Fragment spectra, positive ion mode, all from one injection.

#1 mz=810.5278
184.0724 : 9 [C5H15NO4P+] | 309.2404 : 10 [C19H33O3+] | 311.2568 : 100 [C19H35O3+] | 335.2552 : 3 | 337.2717 : 12 [C21H37O3+] | 359.2581 : 9 [C23H35O3+] | 361.2692 : 5 | 385.2732 : 84 | 387.2882 : 11 [C25H39O3+] | 389.3004 : 3 | 621.4871 : 5 | 625.5090 : 6 | 625.5319 : 3 | 669.5239 : 3 | 751.4832 : 3 | 775.4940 : 9 [C44H72O9P+ (loss of H2O + NH3)] | 792.5667 : 15 | 793.5000 : 45 [C44H74O10P+ (loss of NH3)]
ID: Ion C44H77NO10P+, likely [M+NH4]+ of C44H73O10P; structure open. Likely class: Glycerophospholipids. Eluted at 4.5 min.

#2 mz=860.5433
269.2255 : 3 | 361.2732 : 93 [C23H37O3+] | 385.2733 : 100 | 671.5023 : 4 | 825.5051 : 12 [C48H74O9P+ (loss of H2O + NH3)] | 843.5182 : 36 [C48H76O10P+ (loss of NH3)] | 860.5450 : 36 [C48H79NO10P+ (precursor)]
ID: Best ion formula, uncertain: C48H79NO10P+. Eluted at 4.7 min.

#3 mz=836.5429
203.1798 : 2 | 269.2286 : 2 | 337.2747 : 46 [C21H37O3+] | 361.2747 : 100 [C23H37O3+] | 385.2742 : 36 | 647.5047 : 4 | 783.4988 : 2 | 801.5049 : 14 [C46H74O9P+ (loss of H2O + NH3)] | 818.5939 : 2 | 819.5190 : 39 [C46H76O10P+ (loss of NH3)] | 836.5469 : 56 [C46H79NO10P+ (precursor)]
ID: Ion C46H79NO10P+, likely [M+NH4]+ of C46H75O10P; structure open. Likely class: Glycerophospholipids. Eluted at 4.8 min.

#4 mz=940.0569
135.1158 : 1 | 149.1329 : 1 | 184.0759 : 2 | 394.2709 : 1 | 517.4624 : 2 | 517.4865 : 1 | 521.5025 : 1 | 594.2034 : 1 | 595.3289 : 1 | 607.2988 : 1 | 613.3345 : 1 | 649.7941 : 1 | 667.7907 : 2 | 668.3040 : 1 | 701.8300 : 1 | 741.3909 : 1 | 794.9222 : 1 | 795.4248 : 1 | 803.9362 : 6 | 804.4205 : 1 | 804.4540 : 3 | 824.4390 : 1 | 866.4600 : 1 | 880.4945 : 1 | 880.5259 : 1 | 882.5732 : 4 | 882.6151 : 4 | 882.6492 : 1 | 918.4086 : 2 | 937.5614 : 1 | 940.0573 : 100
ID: Unknown. Eluted at 4.8 min.

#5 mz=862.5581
359.2576 : 5 [C23H35O3+] | 361.2739 : 77 [C23H37O3+] | 363.2896 : 63 [C23H39O3+] | 385.2735 : 52 | 387.2895 : 100 [C25H39O3+] | 389.3037 : 7 [C25H41O3+] | 673.5184 : 7 | 809.5144 : 3 | 827.5201 : 20 [C48H76O9P+ (loss of H2O + NH3)] | 845.5327 : 60 [C48H78O10P+ (loss of NH3)] | 862.5591 : 73 [C48H81NO10P+ (precursor)]
ID: Ion C48H81NO10P+, likely [M+NH4]+ of C48H77O10P; structure open. Likely class: Glycerophospholipids. Eluted at 4.9 min.

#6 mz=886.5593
385.2741 : 98 | 387.2898 : 100 [C25H39O3+] | 697.5252 : 12 | 828.5959 : 4 | 833.5149 : 4 | 851.5214 : 18 [C50H76O9P+ (loss of H2O + NH3)] | 869.5303 : 47 [C50H78O10P+ (loss of NH3)] | 886.5549 : 76 [C50H81NO10P+ (precursor)]
ID: Ion C50H81NO10P+, likely [M+NH4]+ of C50H77O10P; structure open. Eluted at 5.0 min.

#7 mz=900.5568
339.2907 : 4 | 623.5029 : 100 | 842.5911 : 9 | 882.6303 : 2 | 883.5324 : 15 [C47H80O13P+ (loss of NH3)] | 900.5570 : 31 [C47H83NO13P+ (precursor)]
ID: phosphatidylinositol; PI 38:6; C47H79O13P; [M+NH4]+. Sum composition; the individual chains are not resolved. Eluted at 5.0 min.

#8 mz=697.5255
146.9811 : 1 | 514.4579 : 20 | 638.4521 : 30 [C34H66NNaO6P+ (loss of C3H9N)] | 679.3485 : 1 | 697.5238 : 100 [C37H75N2NaO6P+ (precursor)]
ID: [M+Na]+ of SM 32:1;O2, C37H75N2O6P. Eluted at 5.1 min.

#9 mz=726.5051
146.9818 : 2 [C2H5NaO4P+] | 184.0721 : 1 | 521.4571 : 5 | 543.4383 : 12 | 667.4302 : 14 [C35H65NaO8P+ (loss of C3H9N)] | 726.5043 : 100 [C38H74NNaO8P+ (precursor)]
ID: [M+Na]+ of PC 30:1, C38H74NO8P. Eluted at 5.3 min.

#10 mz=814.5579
184.0731 : 4 | 313.2733 : 2 | 339.2895 : 100 [C21H39O3+] | 341.3060 : 2 | 361.2742 : 64 [C23H37O3+] | 387.2922 : 4 | 625.5145 : 6 | 756.5508 : 2 | 761.5096 : 4 | 779.5215 : 17 [C44H76O9P+ (loss of H2O + NH3)] | 796.5828 : 4 | 797.5300 : 42 [C44H78O10P+ (loss of NH3)] | 814.5681 : 72 [C44H81NO10P+ (precursor)]
ID: Ion C44H81NO10P+, likely [M+NH4]+ of C44H77O10P; structure open. Likely class: Glycerophospholipids. Eluted at 5.3 min.

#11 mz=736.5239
184.0731 : 11 [C5H15NO4P+] | 311.2604 : 2 | 313.2639 : 1 | 452.2794 : 1 | 549.4958 : 3 [C32H70O4P+ (loss of C10H5NO3)] | 550.4858 : 1 [C34H64NO4+ (loss of C8H11O3P)] | 551.4976 : 14 | 595.4734 : 20 | 677.4681 : 1 | 678.5012 : 2 | 678.5615 : 1 | 701.5374 : 1 | 718.5006 : 1 | 736.5305 : 100 [C42H75NO7P+ (precursor)]
ID: Level 3: PC O-34:6 | C42H74NO7P | [M+H]+. Eluted at 5.4 min.

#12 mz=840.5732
184.0740 : 2 | 337.2727 : 3 | 339.2901 : 100 [C21H39O3+] | 361.2748 : 3 | 365.3067 : 4 | 387.2897 : 91 [C25H39O3+] | 389.3058 : 3 | 651.5331 : 6 | 787.5291 : 2 | 805.5385 : 13 [C46H78O9P+ (loss of H2O + NH3)] | 823.5472 : 38 [C46H80O10P+ (loss of NH3)] | 840.5768 : 43 [C46H83NO10P+ (precursor)]
ID: Ion C46H83NO10P+, likely [M+NH4]+ of C46H79O10P; structure open. Likely class: Glycerophospholipids. Eluted at 5.4 min.

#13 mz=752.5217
146.9815 : 1 [C2H5NaO4P+] | 184.0727 : 1 | 547.4683 : 4 | 569.4506 : 13 | 611.5010 : 1 | 693.4440 : 16 [C37H67NaO8P+ (loss of C3H9N)] | 694.5199 : 5 | 752.5189 : 100 [C40H76NNaO8P+ (precursor)]
ID: Ion C40H76NNaO8P+, likely [M+Na]+ of C40H76NO8P; structure open. Eluted at 5.5 min.

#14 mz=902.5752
339.2888 : 6 [C21H39O3+] | 625.5175 : 100 | 885.5480 : 16 [C47H82O13P+ (loss of NH3)] | 902.5731 : 19 [C47H85NO13P+ (precursor)]
ID: Ion C47H85NO13P+, likely [M+NH4]+ of C47H81O13P; structure open. Likely class: Glycerophospholipids. Eluted at 5.5 min.

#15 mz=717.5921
124.9986 : 1 | 184.0733 : 43 [C5H15NO4P+] | 699.5811 : 7 [C40H80N2O5P+ (loss of H2O)] | 709.5733 : 1 | 717.5885 : 100 [C40H82N2O6P+ (precursor)]
ID: Fragments are those of a sphingomyelin. Mass fits SM 35:1;O2, C40H81N2O6P, as [M+H]+. Eluted at 5.7 min.

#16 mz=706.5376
124.9999 : 2 | 184.0737 : 100 [C5H15NO4P+] | 185.0770 : 33 | 186.0780 : 28 | 187.0806 : 4 | 688.5790 : 5 | 704.3259 : 3
ID: Lipid: PC 30:0 (C38H76NO8P, [M+H]+). Eluted at 5.7 min.

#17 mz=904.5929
341.3055 : 7 [C21H41O3+] | 627.5339 : 100 [C41H71O4+] | 628.5400 : 3 | 887.5648 : 16 [C47H84O13P+ (loss of NH3)] | 904.5898 : 15 [C47H87NO13P+ (precursor)]
ID: Ion C47H87NO13P+, likely [M+NH4]+ of C47H83O13P; structure open. Eluted at 6.0 min.

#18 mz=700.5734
252.2684 : 6 [C17H34N+] | 256.2630 : 2 | 264.2682 : 43 [C18H34N+] | 282.2794 : 8 [C18H36NO+] | 490.4980 : 5 [C33H64NO+] | 502.4986 : 22 [C34H64NO+ (loss of C6H14O7)] | 504.5146 : 6 [C34H66NO+ (loss of C6H12O7)] | 520.5092 : 74 [C34H66NO2+ (loss of C6H12O6)] | 538.5198 : 10 [C34H68NO3+ (loss of C6H10O5)] | 682.5611 : 100 [C40H76NO7+ (loss of H2O)] | 700.5718 : 29 [C40H78NO8+ (precursor)]
ID: HexCer 18:1;O2/16:0, C40H77NO8, [M+H]+; hexosylceramide by its class-specific fragments. Double-bond positions are not determined. Eluted at 6.1 min.

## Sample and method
Organism or sample type: Mus musculus
Study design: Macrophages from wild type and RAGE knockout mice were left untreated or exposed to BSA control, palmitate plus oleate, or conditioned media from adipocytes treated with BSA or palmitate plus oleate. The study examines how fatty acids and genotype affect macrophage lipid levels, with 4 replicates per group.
This injection: material: macrophages; genotype: RAGE knockout; method: QTOF positive mode
Project: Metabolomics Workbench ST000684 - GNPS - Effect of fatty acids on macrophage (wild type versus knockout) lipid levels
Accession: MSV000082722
